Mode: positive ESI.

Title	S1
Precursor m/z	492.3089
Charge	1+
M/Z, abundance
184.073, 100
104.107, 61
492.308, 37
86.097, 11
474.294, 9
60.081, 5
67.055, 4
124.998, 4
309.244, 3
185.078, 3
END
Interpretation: Level 3: LPC 16:2 | C24H46NO7P | [M+H]+.

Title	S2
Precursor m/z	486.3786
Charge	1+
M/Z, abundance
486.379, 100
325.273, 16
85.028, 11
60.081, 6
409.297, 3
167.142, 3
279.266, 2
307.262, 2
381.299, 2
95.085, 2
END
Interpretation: Fragments are those of a acylcarnitine. Mass fits CAR 20:1;O2, C27H51NO6, as [M+H]+.

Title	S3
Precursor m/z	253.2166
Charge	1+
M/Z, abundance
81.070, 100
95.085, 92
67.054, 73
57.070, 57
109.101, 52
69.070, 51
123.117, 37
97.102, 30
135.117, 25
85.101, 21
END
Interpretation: Ion formula C16H29O2+; adduct and structure open. Estimated probability 1.00.

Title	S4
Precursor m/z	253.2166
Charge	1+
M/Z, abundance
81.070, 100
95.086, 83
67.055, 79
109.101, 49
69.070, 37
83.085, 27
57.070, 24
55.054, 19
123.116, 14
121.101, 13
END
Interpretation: Ion formula C16H29O2+; adduct and structure open. Estimated probability 1.00.

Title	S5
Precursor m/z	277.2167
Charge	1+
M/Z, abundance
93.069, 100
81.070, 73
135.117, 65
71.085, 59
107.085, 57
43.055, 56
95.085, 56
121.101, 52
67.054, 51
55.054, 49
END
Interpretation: Ion formula C18H29O2+; adduct and structure open. Likely class: Fatty Acyls. Estimated probability 1.00.

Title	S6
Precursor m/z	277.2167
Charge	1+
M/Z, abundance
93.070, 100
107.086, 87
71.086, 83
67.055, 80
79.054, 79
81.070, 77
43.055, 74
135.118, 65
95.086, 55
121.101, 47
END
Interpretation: Ion formula C18H29O2+; adduct and structure open. Estimated probability 1.00.

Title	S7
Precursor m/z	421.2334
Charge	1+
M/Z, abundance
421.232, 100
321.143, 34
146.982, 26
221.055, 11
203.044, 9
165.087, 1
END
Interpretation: Ion C18H39NaO7P+, likely [M+Na]+ of C18H39O7P; structure open. Likely class: Organic phosphoric acids and derivatives. Estimated probability 0.99.
Chance of each structure for C18H39O7P [M+Na]+: 17% Tri(butoxyethyl)phosphate, CCCCOCCOP(=O)(OCCOCCCC)OCCOCCCC; 83% something else

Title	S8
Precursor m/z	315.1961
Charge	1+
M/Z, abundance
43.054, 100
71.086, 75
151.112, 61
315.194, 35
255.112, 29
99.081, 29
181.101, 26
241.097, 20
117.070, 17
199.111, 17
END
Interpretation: Ion formula C20H27O3+; adduct and structure open. Estimated probability 0.99.

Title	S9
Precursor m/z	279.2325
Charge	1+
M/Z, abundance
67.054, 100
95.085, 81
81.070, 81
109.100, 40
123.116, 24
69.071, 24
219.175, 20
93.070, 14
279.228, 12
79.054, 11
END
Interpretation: Ion formula C18H31O2+; adduct and structure open. Estimated probability 1.00.

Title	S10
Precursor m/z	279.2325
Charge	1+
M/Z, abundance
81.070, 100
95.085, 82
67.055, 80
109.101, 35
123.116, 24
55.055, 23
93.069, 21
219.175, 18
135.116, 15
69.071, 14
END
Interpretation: Ion formula C18H31O2+; adduct and structure open. Estimated probability 1.00.

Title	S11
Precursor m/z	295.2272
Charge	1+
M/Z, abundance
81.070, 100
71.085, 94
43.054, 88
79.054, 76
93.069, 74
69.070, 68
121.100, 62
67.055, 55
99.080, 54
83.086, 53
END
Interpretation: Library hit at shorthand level: FA 18:3;O | C18H30O3 | [M+H]+. (fatty acid).

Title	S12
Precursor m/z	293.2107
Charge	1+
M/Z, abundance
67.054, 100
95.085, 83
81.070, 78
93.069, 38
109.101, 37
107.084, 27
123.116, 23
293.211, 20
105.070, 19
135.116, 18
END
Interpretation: Ion formula C18H29O3+; adduct and structure open. Likely class: Fatty Acyls. Estimated probability 1.00.

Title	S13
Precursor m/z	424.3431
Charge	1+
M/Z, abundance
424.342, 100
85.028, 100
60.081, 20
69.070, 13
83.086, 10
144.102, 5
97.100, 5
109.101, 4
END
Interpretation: Ion formula C25H46NO4+; adduct and structure open. Likely class: Fatty Acyls. Estimated probability 1.00.

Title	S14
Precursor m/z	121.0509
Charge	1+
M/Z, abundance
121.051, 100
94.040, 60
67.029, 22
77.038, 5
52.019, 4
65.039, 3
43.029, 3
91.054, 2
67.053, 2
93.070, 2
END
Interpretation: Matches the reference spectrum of Purine. Formula C5H4N4, ion [M+H]+, structure c1ncc2nc[nH]c2n1. Regioisomers cannot be ruled out by MS2. Compound class: Organoheterocyclic compounds > Imidazopyrimidines.

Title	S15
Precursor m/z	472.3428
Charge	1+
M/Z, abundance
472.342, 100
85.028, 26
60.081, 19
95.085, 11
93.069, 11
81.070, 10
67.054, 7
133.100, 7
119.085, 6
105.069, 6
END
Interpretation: Ion formula C29H46NO4+; adduct and structure open. Estimated probability 1.00.

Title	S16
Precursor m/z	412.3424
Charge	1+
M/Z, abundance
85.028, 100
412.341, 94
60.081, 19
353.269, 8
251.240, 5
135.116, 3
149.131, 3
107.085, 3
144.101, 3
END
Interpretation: [M+H]+ of CAR 17:1, C24H45NO4 (rule-based lipid annotation).

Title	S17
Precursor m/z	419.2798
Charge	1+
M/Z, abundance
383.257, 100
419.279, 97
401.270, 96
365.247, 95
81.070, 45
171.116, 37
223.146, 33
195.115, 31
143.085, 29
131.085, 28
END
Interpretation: Ion formula C25H39O5+; adduct and structure open. Estimated probability 0.97.

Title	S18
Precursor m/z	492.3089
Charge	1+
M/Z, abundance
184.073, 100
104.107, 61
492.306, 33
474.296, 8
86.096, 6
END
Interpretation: Lipid: LPC 16:2 (C24H46NO7P, [M+H]+).

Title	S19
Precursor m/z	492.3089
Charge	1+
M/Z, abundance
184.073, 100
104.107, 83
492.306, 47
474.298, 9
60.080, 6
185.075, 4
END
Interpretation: [M+H]+ of LPC 16:2, C24H46NO7P (rule-based lipid annotation).

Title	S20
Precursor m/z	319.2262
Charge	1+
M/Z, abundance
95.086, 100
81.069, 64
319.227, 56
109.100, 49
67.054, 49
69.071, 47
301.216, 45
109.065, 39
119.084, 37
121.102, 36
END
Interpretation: Ion formula C20H31O3+; adduct and structure open. Estimated probability 0.99.

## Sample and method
Organism: Homo sapiens
Mass spectrometer: 6545 Q-TOF LC/MS
Study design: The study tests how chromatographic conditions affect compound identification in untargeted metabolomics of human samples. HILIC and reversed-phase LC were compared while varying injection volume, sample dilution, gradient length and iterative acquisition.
Dose: 40 uL injection
Title: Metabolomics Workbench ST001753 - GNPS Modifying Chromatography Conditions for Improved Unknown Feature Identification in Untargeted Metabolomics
